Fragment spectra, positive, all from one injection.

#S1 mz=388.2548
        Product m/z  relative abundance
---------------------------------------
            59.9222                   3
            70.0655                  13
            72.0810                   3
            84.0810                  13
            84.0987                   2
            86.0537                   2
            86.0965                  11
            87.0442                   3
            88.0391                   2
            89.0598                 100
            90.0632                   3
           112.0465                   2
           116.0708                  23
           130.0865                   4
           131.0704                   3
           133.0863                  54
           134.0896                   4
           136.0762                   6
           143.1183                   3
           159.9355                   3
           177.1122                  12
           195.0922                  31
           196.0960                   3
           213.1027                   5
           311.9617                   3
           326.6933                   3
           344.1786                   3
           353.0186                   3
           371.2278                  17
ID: Composition C16H38NO9+; not identified further. Class: Organooxygen compounds. Retention 2.4 min.
Annotated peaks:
- 89.0598: C4H9O2+
- 133.0863: C6H13O3+
- 177.1122: C8H17O4+
- 371.2278: C16H35O9+ (NH3 lost)

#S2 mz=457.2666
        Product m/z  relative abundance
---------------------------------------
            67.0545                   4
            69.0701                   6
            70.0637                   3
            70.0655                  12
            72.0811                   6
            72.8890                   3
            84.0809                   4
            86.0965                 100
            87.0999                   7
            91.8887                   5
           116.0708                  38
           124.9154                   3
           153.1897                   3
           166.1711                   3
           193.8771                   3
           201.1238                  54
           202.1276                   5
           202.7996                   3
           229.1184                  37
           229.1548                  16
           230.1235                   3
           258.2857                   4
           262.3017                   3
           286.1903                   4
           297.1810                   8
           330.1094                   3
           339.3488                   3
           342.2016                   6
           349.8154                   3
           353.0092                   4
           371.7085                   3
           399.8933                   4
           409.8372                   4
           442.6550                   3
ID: Ion C21H37N4O7+, likely [M+H]+ of C21H36N4O7; structure open. Retention 2.8 min.
Annotated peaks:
- 69.0701: C5H9+
- 70.0655: C4H8N+
- 72.0811: C4H10N+
- 84.0809: C5H10N+
- 86.0965: C5H12N+
- 116.0708: C5H10NO2+
- 201.1238: C9H17N2O3+
- 229.1184: C10H17N2O4+
- 229.1548: C11H21N2O3+
- 297.1810: C15H25N2O4+ (C6H12N2O3 lost)
- 342.2016: C16H28N3O5+ (C5H9NO2 lost)

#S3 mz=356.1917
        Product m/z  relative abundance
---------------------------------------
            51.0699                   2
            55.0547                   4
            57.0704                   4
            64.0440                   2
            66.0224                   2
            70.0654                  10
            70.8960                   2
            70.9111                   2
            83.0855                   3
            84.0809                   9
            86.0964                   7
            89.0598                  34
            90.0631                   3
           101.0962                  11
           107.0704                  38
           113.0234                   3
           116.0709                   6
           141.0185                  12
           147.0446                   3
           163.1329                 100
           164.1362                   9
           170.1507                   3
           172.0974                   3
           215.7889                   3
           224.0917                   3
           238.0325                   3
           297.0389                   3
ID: Ion C14H30NO9+, likely [M+NH4]+ of C14H26O9; structure open. Retention 2.7 min.
Structure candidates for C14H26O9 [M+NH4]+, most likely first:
- CCCCOCCOCCOC1OC(C(=O)O)C(O)C(O)C1O (in silico) (22%)
- something else (78%)
Annotated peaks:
- 55.0547: C4H7+
- 57.0704: C4H9+
- 89.0598: C4H9O2+
- 101.0962: C6H13O+
- 107.0704: C4H11O3+
- 141.0185: C6H5O4+
- 163.1329: C8H19O3+ (C6H11NO6 lost)

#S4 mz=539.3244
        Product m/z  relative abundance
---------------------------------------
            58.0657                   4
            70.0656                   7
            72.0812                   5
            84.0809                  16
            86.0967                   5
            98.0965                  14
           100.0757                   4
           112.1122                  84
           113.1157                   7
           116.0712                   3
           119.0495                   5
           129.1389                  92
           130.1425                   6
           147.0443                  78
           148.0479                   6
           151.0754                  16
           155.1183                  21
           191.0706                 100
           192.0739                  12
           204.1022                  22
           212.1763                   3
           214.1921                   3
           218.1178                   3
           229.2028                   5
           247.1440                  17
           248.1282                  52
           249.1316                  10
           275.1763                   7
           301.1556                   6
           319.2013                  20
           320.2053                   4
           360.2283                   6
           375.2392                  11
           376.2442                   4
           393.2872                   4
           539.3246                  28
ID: Ion C30H43N4O5+, likely [M+H]+ of C30H42N4O5; structure open. Retention 2.5 min.
Structure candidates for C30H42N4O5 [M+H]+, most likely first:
- COc1ccc(C=CC(=O)N2CCCCNCCCNC(c3ccc(O)cc3)CC(=O)NCCC2)cc1OC (in silico) (13%)
- something else (87%)
Annotated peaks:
- 70.0656: C4H8N+
- 72.0812: C4H10N+
- 84.0809: C5H10N+
- 86.0967: C5H12N+
- 98.0965: C6H12N+
- 112.1122: C7H14N+
- 119.0495: C8H7O+
- 129.1389: C7H17N2+
- 147.0443: C9H7O2+
- 151.0754: C9H11O2+
- 155.1183: C8H15N2O+
- 191.0706: C11H11O3+
- 204.1022: C12H14NO2+
- 229.2028: C11H25N4O+
- 247.1440: C14H19N2O2+
- 248.1282: C14H18NO3+
- 275.1763: C16H23N2O2+
- 301.1556: C17H21N2O3+
- 319.2013: C18H27N2O3+
- 360.2283: C20H30N3O3+ (C10H13NO2 lost)
- 375.2392: C20H31N4O3+ (C10H12O2 lost)
- 393.2872: C21H37N4O3+ (C9H6O2 lost)
- 539.3246: precursor

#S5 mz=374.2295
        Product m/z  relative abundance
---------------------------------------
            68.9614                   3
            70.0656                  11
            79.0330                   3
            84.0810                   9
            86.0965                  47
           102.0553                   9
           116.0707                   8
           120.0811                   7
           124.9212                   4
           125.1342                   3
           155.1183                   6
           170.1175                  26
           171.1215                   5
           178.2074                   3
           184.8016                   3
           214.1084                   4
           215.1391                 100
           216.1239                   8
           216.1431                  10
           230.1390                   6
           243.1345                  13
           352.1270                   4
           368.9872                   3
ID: Ion C17H32N3O6+, likely [M+H]+ of C17H31N3O6; structure open. Class: Polypeptides. Retention 2.7 min.
Annotated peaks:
- 70.0656: C4H8N+
- 84.0810: C5H10N+
- 86.0965: C5H12N+
- 102.0553: C4H8NO2+
- 116.0707: C5H10NO2+
- 120.0811: C8H10N+
- 155.1183: C8H15N2O+
- 170.1175: C9H16NO2+
- 214.1084: C10H16NO4+ (C7H16N2O2 lost)
- 215.1391: C10H19N2O3+ (C7H13NO3 lost)
- 216.1239: C10H18NO4+ (C7H14N2O2 lost)
- 230.1390: C11H20NO4+ (C6H12N2O2 lost)
- 243.1345: C11H19N2O4+ (C6H13NO2 lost)

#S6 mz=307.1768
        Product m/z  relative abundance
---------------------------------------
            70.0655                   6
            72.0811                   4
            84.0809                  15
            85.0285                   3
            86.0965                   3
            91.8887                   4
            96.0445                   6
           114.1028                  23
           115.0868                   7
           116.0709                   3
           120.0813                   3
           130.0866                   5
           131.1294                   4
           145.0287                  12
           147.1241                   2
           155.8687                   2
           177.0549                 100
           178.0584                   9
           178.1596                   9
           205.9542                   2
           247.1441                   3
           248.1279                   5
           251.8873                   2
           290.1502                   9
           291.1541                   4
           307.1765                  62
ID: [M+H]+ of C15H22N4O3: Feruloyl agmatine, COc1cc(C=CC(=O)NCCCCNC(=N)N)ccc1O, or an isomer much like it. Class: Cinnamic acids and derivatives. Retention 2.4 min.
Structure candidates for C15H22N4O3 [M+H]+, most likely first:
- Feruloyl agmatine, COc1cc(C=CC(=O)NCCCCNC(=N)N)ccc1O (44%)
- something else (56%)
Annotated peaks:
- 70.0655: C4H8N+
- 84.0809: C5H10N+
- 96.0445: C5H6NO+
- 114.1028: C5H12N3+ (C10H11NO3 lost)
- 115.0868: C5H11N2O+ (C10H12N2O2 lost)
- 130.0866: C6H12NO2+ (C9H11N3O lost)
- 131.1294: C5H15N4+ (C10H8O3 lost)
- 145.0287: C9H5O2+ (C6H18N4O lost)
- 177.0549: C10H9O3+ (C5H14N4 lost)
- 178.1596: C12H20N+ (C3H3N3O3 lost)
- 248.1279: C14H18NO3+ (CH5N3 lost)
- 290.1502: C15H20N3O3+ (NH3 lost)
- 307.1765: precursor

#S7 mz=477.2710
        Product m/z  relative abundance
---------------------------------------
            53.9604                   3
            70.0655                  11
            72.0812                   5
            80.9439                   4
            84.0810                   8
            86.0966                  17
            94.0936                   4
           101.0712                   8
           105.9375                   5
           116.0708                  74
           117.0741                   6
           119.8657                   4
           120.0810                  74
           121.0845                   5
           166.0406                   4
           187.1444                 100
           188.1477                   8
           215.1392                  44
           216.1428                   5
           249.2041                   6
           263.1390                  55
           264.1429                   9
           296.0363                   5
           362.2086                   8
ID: Ion C24H37N4O6+, likely [M+H]+ of C24H36N4O6; structure open. Retention 2.9 min.
Structure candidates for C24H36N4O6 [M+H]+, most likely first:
- CCC(C)C(NC(=O)C(N)C(C)O)C(=O)NC(Cc1ccccc1)C(=O)N1CCCC1C(=O)O (in silico) (19%)
- CC(C)CC(NC(=O)C(N)C(C)O)C(=O)NC(Cc1ccccc1)C(=O)N1CCCC1C(=O)O (in silico) (3%)
- something else (78%)
Annotated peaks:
- 70.0655: C4H8N+
- 72.0812: C4H10N+
- 84.0810: C5H10N+
- 86.0966: C5H12N+
- 101.0712: C4H9N2O+
- 116.0708: C5H10NO2+
- 120.0810: C8H10N+
- 187.1444: C9H19N2O2+
- 215.1392: C10H19N2O3+
- 263.1390: C14H19N2O3+
- 362.2086: C19H28N3O4+ (C5H9NO2 lost)

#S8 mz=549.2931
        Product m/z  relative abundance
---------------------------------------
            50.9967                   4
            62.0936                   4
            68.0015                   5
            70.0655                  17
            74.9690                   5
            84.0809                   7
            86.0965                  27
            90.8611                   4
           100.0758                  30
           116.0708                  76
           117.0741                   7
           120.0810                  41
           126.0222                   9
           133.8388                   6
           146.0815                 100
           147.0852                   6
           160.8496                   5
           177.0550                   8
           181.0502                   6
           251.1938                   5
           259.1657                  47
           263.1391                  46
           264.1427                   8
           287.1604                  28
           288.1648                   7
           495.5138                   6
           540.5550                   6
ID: Ion C27H41N4O8+, likely [M+H]+ of C27H40N4O8; structure open. Retention 2.9 min.
Annotated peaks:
- 70.0655: C4H8N+
- 84.0809: C5H10N+
- 86.0965: C5H12N+
- 100.0758: C5H10NO+
- 116.0708: C5H10NO2+
- 120.0810: C8H10N+
- 146.0815: C6H12NO3+
- 177.0550: C10H9O3+
- 181.0502: C9H9O4+
- 259.1657: C12H23N2O4+
- 263.1391: C14H19N2O3+
- 287.1604: C13H23N2O5+

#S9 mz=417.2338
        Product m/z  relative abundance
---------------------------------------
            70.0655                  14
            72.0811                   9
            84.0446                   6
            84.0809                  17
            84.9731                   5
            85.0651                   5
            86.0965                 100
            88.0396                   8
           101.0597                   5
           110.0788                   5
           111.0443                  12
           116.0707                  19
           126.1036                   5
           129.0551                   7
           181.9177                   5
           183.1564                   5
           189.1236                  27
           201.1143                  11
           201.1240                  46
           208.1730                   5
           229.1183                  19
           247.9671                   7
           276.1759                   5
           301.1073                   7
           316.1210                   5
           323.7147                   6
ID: Ion C18H33N4O7+, likely [M+H]+ of C18H32N4O7; structure open. Class: Polypeptides. Retention 2.5 min.
Annotated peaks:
- 70.0655: C4H8N+
- 72.0811: C4H10N+
- 84.0446: C4H6NO+
- 84.0809: C5H10N+
- 85.0651: C5H9O+
- 86.0965: C5H12N+
- 88.0396: C3H6NO2+
- 101.0597: C5H9O2+
- 111.0443: C6H7O2+
- 116.0707: C5H10NO2+
- 126.1036: C6H12N3+
- 129.0551: C6H9O3+
- 189.1236: C8H17N2O3+
- 201.1143: C11H13N4+
- 201.1240: C9H17N2O3+
- 229.1183: C10H17N2O4+ (C8H16N2O3 lost)

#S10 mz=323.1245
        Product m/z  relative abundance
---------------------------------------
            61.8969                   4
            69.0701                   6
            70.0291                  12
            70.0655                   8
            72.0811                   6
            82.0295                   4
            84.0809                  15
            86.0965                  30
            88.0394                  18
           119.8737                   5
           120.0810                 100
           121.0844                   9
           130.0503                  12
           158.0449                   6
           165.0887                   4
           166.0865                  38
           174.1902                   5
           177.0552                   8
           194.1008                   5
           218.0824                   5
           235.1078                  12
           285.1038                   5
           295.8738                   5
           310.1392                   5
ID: Ion C15H19N2O6+, likely [M+H]+ of C15H18N2O6; structure open. Retention 2.5 min.
Structure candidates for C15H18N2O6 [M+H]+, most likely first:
- CC(=O)NC(CC(=O)O)C(=O)NC(Cc1ccccc1)C(=O)O (in silico) (21%)
- something else (79%)
Annotated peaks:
- 69.0701: C5H9+
- 70.0291: C3H4NO+
- 70.0655: C4H8N+
- 72.0811: C4H10N+
- 84.0809: C5H10N+
- 86.0965: C5H12N+
- 88.0394: C3H6NO2+
- 120.0810: C8H10N+
- 130.0503: C5H8NO3+ (C10H11NO3 lost)
- 158.0449: C6H8NO4+ (C9H11NO2 lost)
- 166.0865: C9H12NO2+ (C6H7NO4 lost)
- 177.0552: C10H9O3+ (C5H10N2O3 lost)
- 218.0824: C12H12NO3+ (C3H7NO3 lost)
- 235.1078: C12H15N2O3+ (C3H4O3 lost)

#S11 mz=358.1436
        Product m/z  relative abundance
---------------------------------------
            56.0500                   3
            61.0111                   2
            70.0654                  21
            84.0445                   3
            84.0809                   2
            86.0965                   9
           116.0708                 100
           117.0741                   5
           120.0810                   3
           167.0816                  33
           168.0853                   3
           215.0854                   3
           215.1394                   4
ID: Ion C15H24N3O5S+, likely [M+H]+ of C15H23N3O5S; structure open. Retention 2.4 min.
Structure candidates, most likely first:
- CSCCC(NC(=O)C1CCC(=O)N1)C(=O)N1CCCC1C(=O)O as [M+H]+ (in silico) (20%)
- Glu-Met-Pro, CSCCC(NC(=O)C(N)CCC(=O)O)C(=O)N1CCCC1C(=O)O as [M+H-H2O]+ (5%)
- something else (75%)
Annotated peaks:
- 70.0654: C4H8N+
- 86.0965: C5H12N+
- 116.0708: C5H10NO2+
- 167.0816: C8H11N2O2+ (C7H13NO3S lost)

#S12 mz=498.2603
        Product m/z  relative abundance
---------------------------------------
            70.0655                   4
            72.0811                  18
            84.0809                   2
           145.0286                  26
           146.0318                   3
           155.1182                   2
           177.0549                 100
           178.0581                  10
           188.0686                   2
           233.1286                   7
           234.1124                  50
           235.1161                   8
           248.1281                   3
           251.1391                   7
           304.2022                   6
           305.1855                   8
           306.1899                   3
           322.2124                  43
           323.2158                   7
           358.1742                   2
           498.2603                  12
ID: Ion C27H36N3O6+, likely [M+H]+ of C27H35N3O6; structure open. Retention 2.8 min.
Structure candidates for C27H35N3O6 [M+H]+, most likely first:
- COc1cc(C=CC(=O)NCCCN(CCCCN)C(=O)C=Cc2ccc(O)c(OC)c2)ccc1O (29%)
- Di-feruloyl-spermidine, COc1cc(C=CC(=O)NCCCCNCCCNC(=O)C=Cc2ccc(O)c(OC)c2)ccc1O (17%)
- COc1cc(C=CC(=O)NCCCCN(CCCN)C(=O)C=Cc2ccc(O)c(OC)c2)ccc1O (5%)
- something else (49%)
Annotated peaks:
- 72.0811: C4H10N+
- 145.0286: C9H5O2+
- 177.0549: C10H9O3+
- 233.1286: C13H17N2O2+
- 234.1124: C13H16NO3+
- 251.1391: C13H19N2O3+
- 304.2022: C17H26N3O2+ (C10H10O4 lost)
- 305.1855: C17H25N2O3+ (C10H11NO3 lost)
- 322.2124: C17H28N3O3+ (C10H8O3 lost)
- 498.2603: precursor

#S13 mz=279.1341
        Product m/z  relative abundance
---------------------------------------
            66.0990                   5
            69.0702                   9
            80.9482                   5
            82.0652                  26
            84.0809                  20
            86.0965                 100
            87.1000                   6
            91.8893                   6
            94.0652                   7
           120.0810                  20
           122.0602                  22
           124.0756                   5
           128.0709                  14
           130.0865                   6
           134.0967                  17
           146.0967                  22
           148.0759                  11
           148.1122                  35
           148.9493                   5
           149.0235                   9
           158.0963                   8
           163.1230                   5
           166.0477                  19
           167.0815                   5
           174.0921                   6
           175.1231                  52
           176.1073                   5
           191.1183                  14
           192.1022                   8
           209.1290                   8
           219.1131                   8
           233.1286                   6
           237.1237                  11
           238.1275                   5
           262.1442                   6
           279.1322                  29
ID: Ion formula probably C14H19N2O4+. This ion alone may not settle the call. Retention 2.4 min.
Annotated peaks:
- 69.0702: C5H9+
- 82.0652: C5H8N+ (C9H11NO4 lost)
- 84.0809: C5H10N+ (C9H9NO4 lost)
- 86.0965: C5H12N+ (C9H7NO4 lost)
- 94.0652: C6H8N+ (C8H11NO4 lost)
- 120.0810: C8H10N+ (C6H9NO4 lost)
- 122.0602: C7H8NO+ (C7H11NO3 lost)
- 124.0756: C7H10NO+ (C7H9NO3 lost)
- 128.0709: C6H10NO2+ (C8H9NO2 lost)
- 130.0865: C6H12NO2+ (C8H7NO2 lost)
- 134.0967: C9H12N+ (C5H7NO4 lost)
- 146.0967: C10H12N+ (C4H7NO4 lost)
- 148.0759: C9H10NO+ (C5H9NO3 lost)
- 148.1122: C10H14N+ (C4H5NO4 lost)
- 149.0235: C8H5O3+ (C6H14N2O lost)
- 158.0963: C11H12N+ (C3H7NO4 lost)
- 163.1230: C10H15N2+ (C4H4O4 lost)
- 167.0815: C8H11N2O2+ (C6H8O2 lost)
- 174.0921: C11H12NO+ (C3H7NO3 lost)
- 175.1231: C11H15N2+ (C3H4O4 lost)
- 176.1073: C11H14NO+ (C3H5NO3 lost)
- 191.1183: C11H15N2O+ (C3H4O3 lost)
- 192.1022: C11H14NO2+ (C3H5NO2 lost)
- 209.1290: C11H17N2O2+ (C3H2O2 lost)
- 219.1131: C12H15N2O2+ (C2H4O2 lost)
- 233.1286: C13H17N2O2+ (CH2O2 lost)
- 237.1237: C12H17N2O3+ (C2H2O lost)
- 279.1322: precursor

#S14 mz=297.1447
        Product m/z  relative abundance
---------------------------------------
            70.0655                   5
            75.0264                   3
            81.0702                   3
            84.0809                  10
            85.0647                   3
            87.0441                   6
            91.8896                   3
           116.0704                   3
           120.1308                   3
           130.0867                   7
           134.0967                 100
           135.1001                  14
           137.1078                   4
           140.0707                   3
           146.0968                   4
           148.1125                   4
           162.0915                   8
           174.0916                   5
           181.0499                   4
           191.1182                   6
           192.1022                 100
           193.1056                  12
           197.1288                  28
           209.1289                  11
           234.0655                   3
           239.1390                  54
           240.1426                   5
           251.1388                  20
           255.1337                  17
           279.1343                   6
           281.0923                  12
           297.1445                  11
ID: Ion C14H21N2O5+, likely [M+H]+ of C14H20N2O5; structure open. Retention 2.6 min.
Structure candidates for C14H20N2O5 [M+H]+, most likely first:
- CC(=O)NC(CCCCn1cccc1C(=O)CO)C(=O)O (in silico) (11%)
- CC(=O)NC(CCCCn1c(C=O)ccc1CO)C(=O)O (in silico) (3%)
- something else (86%)
Annotated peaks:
- 70.0655: C4H8N+
- 84.0809: C5H10N+
- 87.0441: C4H7O2+
- 130.0867: C6H12NO2+ (C8H9NO3 lost)
- 134.0967: C9H12N+ (C5H9NO5 lost)
- 137.1078: C8H13N2+ (C6H8O5 lost)
- 146.0968: C10H12N+ (C4H9NO5 lost)
- 162.0915: C10H12NO+ (C4H9NO4 lost)
- 174.0916: C11H12NO+ (C3H9NO4 lost)
- 181.0499: C9H9O4+ (C5H12N2O lost)
- 191.1182: C11H15N2O+ (C3H6O4 lost)
- 192.1022: C11H14NO2+ (C3H7NO3 lost)
- 197.1288: C10H17N2O2+ (C4H4O3 lost)
- 209.1289: C11H17N2O2+ (C3H4O3 lost)
- 239.1390: C12H19N2O3+ (C2H2O2 lost)
- 251.1388: C13H19N2O3+ (CH2O2 lost)
- 255.1337: C12H19N2O4+ (C2H2O lost)
- 279.1343: C14H19N2O4+ (H2O lost)
- 297.1445: precursor

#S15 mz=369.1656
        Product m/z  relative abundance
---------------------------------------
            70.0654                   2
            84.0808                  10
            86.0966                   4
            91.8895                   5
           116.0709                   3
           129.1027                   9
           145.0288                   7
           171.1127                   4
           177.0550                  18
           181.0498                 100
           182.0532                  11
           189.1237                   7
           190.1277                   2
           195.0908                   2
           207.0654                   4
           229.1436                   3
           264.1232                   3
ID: Ion C17H25N2O7+, likely [M+H]+ of C17H24N2O7; structure open. Class: Carboxylic acids and derivatives. Retention 2.5 min.
Structure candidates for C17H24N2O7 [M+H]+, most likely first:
- COc1cc(C(=O)NCCCCC(NC(C)=O)C(=O)O)cc(OC)c1O (in silico) (21%)
- something else (79%)
Annotated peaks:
- 84.0808: C5H10N+
- 86.0966: C5H12N+
- 129.1027: C6H13N2O+
- 145.0288: C9H5O2+
- 177.0550: C10H9O3+ (C7H16N2O4 lost)
- 181.0498: C9H9O4+ (C8H16N2O3 lost)
- 189.1237: C8H17N2O3+ (C9H8O4 lost)

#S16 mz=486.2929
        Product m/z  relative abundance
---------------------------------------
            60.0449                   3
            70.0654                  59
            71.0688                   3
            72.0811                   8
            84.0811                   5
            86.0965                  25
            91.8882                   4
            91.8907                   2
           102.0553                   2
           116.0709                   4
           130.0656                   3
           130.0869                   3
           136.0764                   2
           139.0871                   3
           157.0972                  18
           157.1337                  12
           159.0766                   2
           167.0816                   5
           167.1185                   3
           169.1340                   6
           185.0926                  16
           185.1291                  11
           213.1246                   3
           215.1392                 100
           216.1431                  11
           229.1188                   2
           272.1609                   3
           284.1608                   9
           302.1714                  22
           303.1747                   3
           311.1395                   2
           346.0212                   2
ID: Ion C22H40N5O7+, likely [M+H]+ of C22H39N5O7; structure open. Retention 2.3 min.
Structure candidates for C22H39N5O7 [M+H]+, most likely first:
- CC(C)CC(NC(=O)C(C)N)C(=O)NC(CO)C(=O)N1CCCC1C(=O)NC(C(=O)O)C(C)C (in silico) (6%)
- CC(C)CC(N)C(=O)NC(C)C(=O)NC(CO)C(=O)N1CCCC1C(=O)NC(C(=O)O)C(C)C (in silico) (6%)
- something else (88%)
Annotated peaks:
- 70.0654: C4H8N+
- 72.0811: C4H10N+
- 84.0811: C5H10N+
- 86.0965: C5H12N+
- 116.0709: C5H10NO2+
- 157.0972: C7H13N2O2+
- 157.1337: C8H17N2O+
- 167.0816: C8H11N2O2+
- 169.1340: C9H17N2O+
- 185.0926: C8H13N2O3+
- 185.1291: C9H17N2O2+
- 215.1392: C10H19N2O3+
- 284.1608: C13H22N3O4+
- 302.1714: C13H24N3O5+ (C9H16N2O2 lost)

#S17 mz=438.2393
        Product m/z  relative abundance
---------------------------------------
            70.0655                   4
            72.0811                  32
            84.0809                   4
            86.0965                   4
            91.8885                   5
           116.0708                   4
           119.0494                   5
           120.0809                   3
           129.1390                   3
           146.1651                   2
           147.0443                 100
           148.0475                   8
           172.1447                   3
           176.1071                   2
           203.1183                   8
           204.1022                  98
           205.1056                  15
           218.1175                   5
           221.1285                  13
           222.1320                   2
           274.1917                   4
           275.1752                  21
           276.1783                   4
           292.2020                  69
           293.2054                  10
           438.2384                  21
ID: Formula C25H31N3O4, ion [M+H]+. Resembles Dicoumaroyl Spermidine (O=C(C=Cc1ccc(O)cc1)NCCCCNCCCNC(=O)C=Cc1ccc(O)cc1) but not peak for peak; possibly an isomer. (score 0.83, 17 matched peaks). Retention 2.7 min.
Annotated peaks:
- 72.0811: C4H10N+
- 119.0494: C8H7O+
- 129.1390: C7H17N2+
- 146.1651: C7H20N3+
- 147.0443: C9H7O2+
- 172.1447: C8H18N3O+
- 203.1183: C12H15N2O+
- 204.1022: C12H14NO2+
- 221.1285: C12H17N2O2+
- 274.1917: C16H24N3O+ (C9H8O3 lost)
- 275.1752: C16H23N2O2+ (C9H9NO2 lost)
- 292.2020: C16H26N3O2+ (C9H6O2 lost)
- 438.2384: precursor

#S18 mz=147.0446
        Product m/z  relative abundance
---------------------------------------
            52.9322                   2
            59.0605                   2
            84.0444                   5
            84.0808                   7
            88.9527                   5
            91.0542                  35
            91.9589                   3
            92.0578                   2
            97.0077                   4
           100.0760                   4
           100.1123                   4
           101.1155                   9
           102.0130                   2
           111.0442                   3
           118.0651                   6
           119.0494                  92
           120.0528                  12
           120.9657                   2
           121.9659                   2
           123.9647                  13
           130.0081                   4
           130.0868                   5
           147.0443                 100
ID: Composition C9H7O2+; not identified further. Retention 2.8 min.
Annotated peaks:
- 91.0542: C7H7+ (C2O2 lost)
- 119.0494: C8H7O+ (CO lost)
- 147.0443: precursor

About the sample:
Organism: Mus musculus
Acquired on: Q Exactive
Preparation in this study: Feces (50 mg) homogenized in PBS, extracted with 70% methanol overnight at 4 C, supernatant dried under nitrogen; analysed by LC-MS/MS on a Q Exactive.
Sample metadata: material: feces; treatment: mono-colonized with Bifidobacterium breve
Data set: Mono-Colonized GF Reporter Mice
Tags: Germ-free, Mouse
